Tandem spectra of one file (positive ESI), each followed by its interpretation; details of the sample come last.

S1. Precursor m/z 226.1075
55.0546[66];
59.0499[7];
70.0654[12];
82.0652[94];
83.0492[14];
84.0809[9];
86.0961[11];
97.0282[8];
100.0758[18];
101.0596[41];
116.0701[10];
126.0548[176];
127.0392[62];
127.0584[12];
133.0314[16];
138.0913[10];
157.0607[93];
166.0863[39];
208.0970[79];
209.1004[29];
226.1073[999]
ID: Ion formula C11H16NO4+; adduct and structure open. It comes off at 0.6 min.
Fragment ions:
- 226.1073 precursor
- 208.0970 C11H14NO3+ loss of H2O
- 166.0863 C9H12NO2+ loss of C2H4O2
- 138.0913 C8H12NO+ loss of C3H4O3
- 127.0392 C6H7O3+ loss of C5H9NO
- 126.0548 C6H8NO2+
- 116.0701 C5H10NO2+
- 101.0596 C5H9O2+
- 100.0758 C5H10NO+
- 97.0282 C5H5O2+
- 86.0961 C5H12N+
- 84.0809 C5H10N+
- 83.0492 C5H7O+
- 82.0652 C5H8N+
- 70.0654 C4H8N+
- 59.0499 C3H7O+
- 55.0546 C4H7+

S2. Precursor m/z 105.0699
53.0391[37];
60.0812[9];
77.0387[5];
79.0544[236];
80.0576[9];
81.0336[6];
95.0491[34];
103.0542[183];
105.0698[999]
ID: Ion formula C8H9+; adduct and structure open. It comes off at 0.6 min.
Fragment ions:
- 105.0698 precursor
- 79.0544 C6H7+ loss of C2H2
- 53.0391 C4H5+ loss of C4H4

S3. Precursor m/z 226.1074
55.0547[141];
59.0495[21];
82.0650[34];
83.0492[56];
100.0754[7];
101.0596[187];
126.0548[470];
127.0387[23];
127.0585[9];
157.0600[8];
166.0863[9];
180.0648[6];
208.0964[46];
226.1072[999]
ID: Ion C11H16NO4+, likely [M+H]+ of C11H15NO4; structure open. It comes off at 0.8 min.
Fragment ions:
- 226.1072 precursor
- 208.0964 C11H14NO3+ loss of H2O
- 127.0387 C6H7O3+ loss of C5H9NO
- 126.0548 C6H8NO2+
- 101.0596 C5H9O2+
- 83.0492 C5H7O+
- 82.0650 C5H8N+
- 59.0495 C3H7O+
- 55.0547 C4H7+
Ranked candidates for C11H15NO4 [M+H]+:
- 5-(3-hydroxy-2-methyl-4-oxo-1-pyridinyl)pentanoic acid, Cc1c(O)c(=O)ccn1CCCCC(=O)O, p=17%
- Cc1cc(O)cc(=O)n1CCCCC(=O)O (in silico), p=6%
- other, p=77%

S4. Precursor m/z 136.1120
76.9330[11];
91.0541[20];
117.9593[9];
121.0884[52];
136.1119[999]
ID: Ion formula C9H14N+; adduct and structure open. It comes off at 0.8 min.
Fragment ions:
- 136.1119 precursor
- 121.0884 C8H11N+•
- 91.0541 C7H7+ loss of C2H7N

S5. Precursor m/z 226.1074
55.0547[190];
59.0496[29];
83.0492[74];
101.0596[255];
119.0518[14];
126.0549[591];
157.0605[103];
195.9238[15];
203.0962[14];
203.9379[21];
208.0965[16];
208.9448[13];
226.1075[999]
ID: Tentative composition C11H16NO4+. It comes off at 0.9 min.
Fragment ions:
- 226.1075 precursor
- 126.0549 C6H8NO2+
- 101.0596 C5H9O2+
- 83.0492 C5H7O+
- 59.0496 C3H7O+
- 55.0547 C4H7+
Ranked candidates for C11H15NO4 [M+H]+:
- 5-(3-hydroxy-2-methyl-4-oxo-1-pyridinyl)pentanoic acid, Cc1c(O)c(=O)ccn1CCCCC(=O)O, p=35%
- other, p=65%

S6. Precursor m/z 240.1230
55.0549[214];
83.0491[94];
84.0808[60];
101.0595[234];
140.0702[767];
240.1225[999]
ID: Ion formula C12H18NO4+; adduct and structure open. It comes off at 1.2 min.
Fragment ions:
- 240.1225 precursor
- 140.0702 C7H10NO2+
- 101.0595 C5H9O2+
- 84.0808 C5H10N+
- 83.0491 C5H7O+
- 55.0549 C4H7+
Ranked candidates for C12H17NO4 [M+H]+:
- CCc1c(O)c(=O)ccn1CCCCC(=O)O (in silico), p=17%
- other, p=83%

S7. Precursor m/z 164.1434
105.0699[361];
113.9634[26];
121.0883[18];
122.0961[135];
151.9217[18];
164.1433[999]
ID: Ion C11H18N+, likely [M+H]+ of C11H17N; structure open. It comes off at 3.1 min.
Fragment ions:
- 164.1433 precursor
- 122.0961 C8H12N+ loss of C3H6
- 105.0699 C8H9+ loss of C3H9N

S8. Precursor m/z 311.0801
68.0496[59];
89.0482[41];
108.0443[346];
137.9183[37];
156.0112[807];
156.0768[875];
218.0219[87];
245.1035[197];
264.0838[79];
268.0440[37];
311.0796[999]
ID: [M+H]+, C12H14N4O4S, COc1cc(NS(=O)(=O)c2ccc(N)cc2)nc(OC)n1, Sulfadimethoxine [level 2] Isomers are not excluded. (Benzenoids / Benzene and substituted derivatives). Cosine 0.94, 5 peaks. It comes off at 3.8 min.
Fragment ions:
- 311.0796 precursor
- 245.1035 C12H13N4O2+ loss of H2O2S
- 218.0219 C6H8N3O4S+ (*S(=O)(=O)Nc1cc(OC)nc(OC)n1)
- 156.0768 C6H10N3O2+ (*Nc1cc(OC)nc(OC)n1)
- 156.0112 C6H6NO2S+ (*S(=O)(=O)c1ccc(N)cc1)
- 108.0443 C6H6NO+

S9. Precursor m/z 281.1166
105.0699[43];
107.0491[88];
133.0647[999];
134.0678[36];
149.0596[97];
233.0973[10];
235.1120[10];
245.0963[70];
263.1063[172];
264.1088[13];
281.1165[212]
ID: Ion formula C18H17O3+; adduct and structure open. Class: Furanoid lignans. It comes off at 4.2 min.
Fragment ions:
- 281.1165 precursor
- 263.1063 C18H15O2+ loss of H2O
- 245.0963 C18H13O+ loss of 2 H2O
- 149.0596 C9H9O2+
- 133.0647 C9H9O+
- 107.0491 C7H7O+
- 105.0699 C8H9+
Ranked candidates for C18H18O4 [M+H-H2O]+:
- Enterolactone, O=C1OCC(Cc2cccc(O)c2)C1Cc1cccc(O)c1, p=30%
- other, p=70%

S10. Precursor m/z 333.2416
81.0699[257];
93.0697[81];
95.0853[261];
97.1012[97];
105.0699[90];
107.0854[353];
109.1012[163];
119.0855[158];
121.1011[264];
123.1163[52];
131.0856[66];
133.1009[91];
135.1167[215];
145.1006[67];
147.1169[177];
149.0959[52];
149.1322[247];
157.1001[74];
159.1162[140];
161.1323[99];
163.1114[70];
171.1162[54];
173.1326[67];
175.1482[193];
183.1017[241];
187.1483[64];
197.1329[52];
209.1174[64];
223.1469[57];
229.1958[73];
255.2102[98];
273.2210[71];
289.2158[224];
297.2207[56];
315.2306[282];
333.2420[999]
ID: Ion formula C21H33O3+; adduct and structure open. It comes off at 4.2 min.
Fragment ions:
- 333.2420 precursor
- 315.2306 C21H31O2+ loss of H2O
- 297.2207 C21H29O+ loss of 2 H2O
- 289.2158 C19H29O2+ loss of C2H4O
- 273.2210 C19H29O+ loss of C2H4O2
- 255.2102 C19H27+ loss of C2H6O3
- 229.1958 C17H25+
- 209.1174 C12H17O3+
- 187.1483 C14H19+
- 183.1017 C10H15O3+
- 175.1482 C13H19+
- 173.1326 C13H17+
- 171.1162 C13H15+
- 163.1114 C11H15O+
- 161.1323 C12H17+
- 159.1162 C12H15+
- 157.1001 C12H13+
- 149.1322 C11H17+
- 149.0959 C10H13O+
- 147.1169 C11H15+
- 145.1006 C11H13+
- 135.1167 C10H15+
- 133.1009 C10H13+
- 131.0856 C10H11+
- 123.1163 C9H15+
- 121.1011 C9H13+
- 119.0855 C9H11+
- 109.1012 C8H13+
- 107.0854 C8H11+
- 105.0699 C8H9+
- 97.1012 C7H13+
- 95.0853 C7H11+
- 93.0697 C7H9+
- 81.0699 C6H9+
Ranked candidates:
- Alfaxalone, CC(=O)C1CCC2C3CCC4CC(O)CCC4(C)C3C(=O)CC12C as [M+H]+, p=48%
- 3alpha,20alpha,21-Trihydroxy-5beta-pregnane-11-one, CC12CC(=O)C3C(CCC4CC(O)CCC43C)C1CCC2C(O)CO as [M+H-H2O]+, p=3%
- CC12CCCCC1CCC1C2C(=O)CC2(C)C1CCC21OCCO1 as [M+H]+, p=3%
- other, p=46%

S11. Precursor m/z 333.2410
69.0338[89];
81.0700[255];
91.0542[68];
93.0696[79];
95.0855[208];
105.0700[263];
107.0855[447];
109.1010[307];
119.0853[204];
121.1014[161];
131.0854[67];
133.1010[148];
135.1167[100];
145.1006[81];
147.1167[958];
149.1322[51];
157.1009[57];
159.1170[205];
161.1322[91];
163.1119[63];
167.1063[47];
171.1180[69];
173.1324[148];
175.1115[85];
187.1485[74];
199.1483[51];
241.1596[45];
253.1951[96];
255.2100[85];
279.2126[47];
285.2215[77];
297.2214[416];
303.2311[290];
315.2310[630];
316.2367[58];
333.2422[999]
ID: Ion C21H33O3+, likely [M+H]+ of C21H32O3; structure open. Class: Steroids and steroid derivatives. It comes off at 4.5 min.
Fragment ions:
- 333.2422 precursor
- 315.2310 C21H31O2+ loss of H2O
- 303.2311 C20H31O2+ loss of CH2O
- 297.2214 C21H29O+ loss of 2 H2O
- 285.2215 C20H29O+ loss of CH4O2
- 255.2100 C19H27+ loss of C2H6O3
- 253.1951 C19H25+ loss of C2H8O3
- 199.1483 C15H19+
- 187.1485 C14H19+
- 175.1115 C12H15O+
- 173.1324 C13H17+
- 167.1063 C10H15O2+
- 163.1119 C11H15O+
- 161.1322 C12H17+
- 159.1170 C12H15+
- 157.1009 C12H13+
- 149.1322 C11H17+
- 147.1167 C11H15+
- 145.1006 C11H13+
- 135.1167 C10H15+
- 133.1010 C10H13+
- 131.0854 C10H11+
- 121.1014 C9H13+
- 119.0853 C9H11+
- 109.1010 C8H13+
- 107.0855 C8H11+
- 105.0700 C8H9+
- 95.0855 C7H11+
- 93.0696 C7H9+
- 91.0542 C7H7+
- 81.0700 C6H9+
- 69.0338 C4H5O+
Ranked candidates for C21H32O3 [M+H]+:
- Alfaxalone, CC(=O)C1CCC2C3CCC4CC(O)CCC4(C)C3C(=O)CC12C, p=30%
- CC(=O)C1=CCC2C3CCC4CC(O)C(O)CC4(C)C3CCC12C, p=13%
- 21-Hydroxypregnenolone, CC12CCC(O)CC1=CCC1C2CCC2(C)C(C(=O)CO)CCC12, p=12%
- CC(=O)C1CCC2C3CC(O)=C4CC(O)CCC4(C)C3CCC12C, p=8%
- other, p=37%

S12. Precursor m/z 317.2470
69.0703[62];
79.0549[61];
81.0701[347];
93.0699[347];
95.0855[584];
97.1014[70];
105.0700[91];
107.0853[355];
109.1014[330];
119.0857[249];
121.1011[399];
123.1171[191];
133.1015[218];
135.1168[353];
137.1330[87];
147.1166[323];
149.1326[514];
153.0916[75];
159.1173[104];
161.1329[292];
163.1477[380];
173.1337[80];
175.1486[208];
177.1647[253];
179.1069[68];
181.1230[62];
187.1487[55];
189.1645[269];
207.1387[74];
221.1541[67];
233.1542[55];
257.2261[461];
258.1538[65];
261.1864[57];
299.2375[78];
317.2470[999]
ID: Ion formula C21H33O2+; adduct and structure open. It comes off at 4.5 min.
Fragment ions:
- 317.2470 precursor
- 299.2375 C21H31O+ loss of H2O
- 257.2261 C19H29+ loss of C2H4O2
- 233.1542 C15H21O2+ loss of C6H12
- 221.1541 C14H21O2+ loss of C7H12
- 207.1387 C13H19O2+
- 189.1645 C14H21+
- 187.1487 C14H19+
- 181.1230 C11H17O2+
- 179.1069 C11H15O2+
- 175.1486 C13H19+
- 163.1477 C12H19+
- 161.1329 C12H17+
- 159.1173 C12H15+
- 153.0916 C9H13O2+
- 149.1326 C11H17+
- 147.1166 C11H15+
- 137.1330 C10H17+
- 135.1168 C10H15+
- 133.1015 C10H13+
- 123.1171 C9H15+
- 121.1011 C9H13+
- 119.0857 C9H11+
- 109.1014 C8H13+
- 107.0853 C8H11+
- 105.0700 C8H9+
- 97.1014 C7H13+
- 95.0855 C7H11+
- 93.0699 C7H9+
- 81.0701 C6H9+
- 79.0549 C6H7+
- 69.0703 C5H9+

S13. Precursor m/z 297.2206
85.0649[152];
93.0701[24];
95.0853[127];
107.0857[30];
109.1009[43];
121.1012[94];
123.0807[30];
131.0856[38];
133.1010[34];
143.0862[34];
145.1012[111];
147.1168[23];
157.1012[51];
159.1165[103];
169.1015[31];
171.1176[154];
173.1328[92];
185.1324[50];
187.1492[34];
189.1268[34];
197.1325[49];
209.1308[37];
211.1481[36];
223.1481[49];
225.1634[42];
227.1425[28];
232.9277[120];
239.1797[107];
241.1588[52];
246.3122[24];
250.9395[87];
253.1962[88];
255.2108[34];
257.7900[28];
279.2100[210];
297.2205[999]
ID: Ion formula C21H29O+; adduct and structure open. It comes off at 4.8 min.
Fragment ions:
- 297.2205 precursor
- 279.2100 C21H27+ loss of H2O
- 255.2108 C19H27+ loss of C2H2O
- 241.1588 C17H21O+ loss of C4H8
- 239.1797 C18H23+ loss of C3H6O
- 227.1425 C16H19O+ loss of C5H10
- 225.1634 C17H21+ loss of C4H8O
- 223.1481 C17H19+ loss of C4H10O
- 211.1481 C16H19+ loss of C5H10O
- 197.1325 C15H17+
- 189.1268 C13H17O+
- 185.1324 C14H17+
- 173.1328 C13H17+
- 171.1176 C13H15+
- 169.1015 C13H13+
- 159.1165 C12H15+
- 157.1012 C12H13+
- 147.1168 C11H15+
- 145.1012 C11H13+
- 143.0862 C11H11+
- 133.1010 C10H13+
- 131.0856 C10H11+
- 123.0807 C8H11O+
- 121.1012 C9H13+
- 109.1009 C8H13+
- 107.0857 C8H11+
- 95.0853 C7H11+
- 93.0701 C7H9+
- 85.0649 C5H9O+

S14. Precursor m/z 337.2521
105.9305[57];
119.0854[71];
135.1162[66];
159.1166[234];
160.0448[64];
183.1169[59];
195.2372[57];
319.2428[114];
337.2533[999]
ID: Tentative composition C24H33O+. It comes off at 4.8 min.
Fragment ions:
- 337.2533 precursor
- 319.2428 C24H31+ loss of H2O
- 183.1169 C14H15+
- 159.1166 C12H15+
- 135.1162 C10H15+
- 119.0854 C9H11+

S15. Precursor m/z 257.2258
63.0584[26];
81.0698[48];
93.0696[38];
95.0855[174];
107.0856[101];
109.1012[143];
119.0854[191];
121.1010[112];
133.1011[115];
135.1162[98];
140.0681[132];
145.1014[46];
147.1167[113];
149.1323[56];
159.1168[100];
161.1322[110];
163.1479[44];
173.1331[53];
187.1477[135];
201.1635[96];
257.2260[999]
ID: Ion formula C19H29+; adduct and structure open. It comes off at 4.9 min.
Fragment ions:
- 257.2260 precursor
- 201.1635 C15H21+ loss of C4H8
- 187.1477 C14H19+ loss of C5H10
- 173.1331 C13H17+ loss of C6H12
- 163.1479 C12H19+ loss of C7H10
- 161.1322 C12H17+ loss of C7H12
- 159.1168 C12H15+ loss of C7H14
- 149.1323 C11H17+
- 147.1167 C11H15+
- 145.1014 C11H13+
- 135.1162 C10H15+
- 133.1011 C10H13+
- 121.1010 C9H13+
- 119.0854 C9H11+
- 109.1012 C8H13+
- 107.0856 C8H11+
- 95.0855 C7H11+
- 93.0696 C7H9+
- 81.0698 C6H9+

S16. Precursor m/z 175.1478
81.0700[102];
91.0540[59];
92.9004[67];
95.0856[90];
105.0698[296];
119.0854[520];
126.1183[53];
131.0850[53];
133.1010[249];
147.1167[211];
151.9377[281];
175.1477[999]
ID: Ion formula C13H19+; adduct and structure open. It comes off at 4.9 min.
Fragment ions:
- 175.1477 precursor
- 147.1167 C11H15+ loss of C2H4
- 133.1010 C10H13+ loss of C3H6
- 131.0850 C10H11+ loss of C3H8
- 119.0854 C9H11+ loss of C4H8
- 105.0698 C8H9+ loss of C5H10
- 95.0856 C7H11+ loss of C6H8
- 91.0540 C7H7+ loss of C6H12
- 81.0700 C6H9+ loss of C7H10

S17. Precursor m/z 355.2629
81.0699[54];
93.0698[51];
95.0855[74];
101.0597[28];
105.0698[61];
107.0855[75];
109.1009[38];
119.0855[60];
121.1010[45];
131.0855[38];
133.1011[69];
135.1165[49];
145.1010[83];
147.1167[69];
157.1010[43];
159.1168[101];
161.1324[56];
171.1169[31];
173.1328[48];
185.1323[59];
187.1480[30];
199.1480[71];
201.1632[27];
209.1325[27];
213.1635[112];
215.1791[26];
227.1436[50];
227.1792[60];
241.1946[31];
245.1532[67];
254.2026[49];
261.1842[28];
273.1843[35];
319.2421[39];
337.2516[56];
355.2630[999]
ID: Ion formula C24H35O2+; adduct and structure open. Class: Steroids and steroid derivatives. It comes off at 5.0 min.
Fragment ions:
- 355.2630 precursor
- 337.2516 C24H33O+ loss of H2O
- 319.2421 C24H31+ loss of 2 H2O
- 273.1843 C18H25O2+ loss of C6H10
- 261.1842 C17H25O2+ loss of C7H10
- 254.2026 C19H26+•
- 245.1532 C16H21O2+
- 241.1946 C18H25+
- 227.1792 C17H23+
- 227.1436 C16H19O+
- 215.1791 C16H23+
- 213.1635 C16H21+
- 209.1325 C16H17+
- 201.1632 C15H21+
- 199.1480 C15H19+
- 187.1480 C14H19+
- 185.1323 C14H17+
- 173.1328 C13H17+
- 171.1169 C13H15+
- 161.1324 C12H17+
- 159.1168 C12H15+
- 157.1010 C12H13+
- 147.1167 C11H15+
- 145.1010 C11H13+
- 135.1165 C10H15+
- 133.1011 C10H13+
- 131.0855 C10H11+
- 121.1010 C9H13+
- 119.0855 C9H11+
- 109.1009 C8H13+
- 107.0855 C8H11+
- 105.0698 C8H9+
- 101.0597 C5H9O2+
- 95.0855 C7H11+
- 93.0698 C7H9+
- 81.0699 C6H9+

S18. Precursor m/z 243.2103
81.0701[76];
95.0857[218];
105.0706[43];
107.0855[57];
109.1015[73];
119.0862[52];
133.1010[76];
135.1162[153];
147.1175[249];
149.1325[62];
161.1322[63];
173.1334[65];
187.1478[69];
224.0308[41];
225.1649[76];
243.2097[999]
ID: Ion formula C18H27+; adduct and structure open. It comes off at 5.4 min.
Fragment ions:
- 243.2097 precursor
- 187.1478 C14H19+ loss of C4H8
- 161.1322 C12H17+ loss of C6H10
- 149.1325 C11H17+ loss of C7H10
- 147.1175 C11H15+ loss of C7H12
- 135.1162 C10H15+
- 133.1010 C10H13+
- 119.0862 C9H11+
- 109.1015 C8H13+
- 107.0855 C8H11+
- 105.0706 C8H9+
- 95.0857 C7H11+
- 81.0701 C6H9+

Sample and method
Organism: Rattus norvegicus
Acquired on: Q Exactive
Preparation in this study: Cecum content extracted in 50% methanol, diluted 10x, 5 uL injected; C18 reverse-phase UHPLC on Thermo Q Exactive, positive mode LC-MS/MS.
Setting: site MI
Extract: 50% MeOH
Method: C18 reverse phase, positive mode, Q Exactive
Material: cecum
Project: CMI - SEED - Cecum Metabolomics
